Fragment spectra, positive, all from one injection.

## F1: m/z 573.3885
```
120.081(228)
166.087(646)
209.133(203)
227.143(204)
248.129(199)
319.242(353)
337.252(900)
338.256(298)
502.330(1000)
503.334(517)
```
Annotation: C33H49NO6, [M+NH4]+: Phe-CA or an isomer (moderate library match). C(CC(C)C1CCC2C3C(O)CC4CC(O)CCC4(C)C3CC(O)C12C)C(=O)NC(Cc1ccccc1)C(=O)O. Retention 5.6 min.
Fragment ions: 120.081 C8H10N+ | 166.087 C9H12NO2+ | 209.133 C16H17+ | 227.143 C16H19O+ | 248.129 C14H18NO3+ | 319.242 C24H31+ | 337.252 C24H33O+ | 502.330 C33H44NO3+ (loss of H9NO3)

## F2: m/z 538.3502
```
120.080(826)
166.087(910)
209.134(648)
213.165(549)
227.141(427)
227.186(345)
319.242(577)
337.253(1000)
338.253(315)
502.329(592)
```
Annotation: The ion is C33H48NO5+. Retention 5.6 min.
Fragment ions: 120.080 C8H10N+ | 166.087 C9H12NO2+ | 209.134 C16H17+ | 213.165 C16H21+ | 227.141 C16H19O+ | 319.242 C24H31+ | 337.253 C24H33O+ | 502.329 C33H44NO3+ (loss of 2 H2O)

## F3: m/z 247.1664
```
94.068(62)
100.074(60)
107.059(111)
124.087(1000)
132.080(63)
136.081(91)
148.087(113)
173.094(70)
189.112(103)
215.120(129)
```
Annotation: The ion is C12H19N6+. Retention 13.3 min.
Fragment ions: 107.059 C6H7N2+ | 124.087 C6H10N3+ | 132.080 C9H10N+ | 148.087 C8H10N3+ (loss of C4H9N3) | 189.112 C10H13N4+ (loss of C2H6N2)

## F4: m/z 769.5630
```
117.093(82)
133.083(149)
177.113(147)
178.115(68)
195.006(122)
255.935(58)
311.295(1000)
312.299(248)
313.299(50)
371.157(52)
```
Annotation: The ion is C40H81O13+. Retention 9.2 min.
Fragment ions: 117.093 C6H13O2+ | 177.113 C8H17O4+ | 311.295 C20H39O2+ | 371.157 C14H27O11+

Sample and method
Acquired on: maXis
Setting: bioreactor
Treatment: Phenalanocholic acid
Time: 3 h
Project: Bile Acid Bioreactor Samples
MassIVE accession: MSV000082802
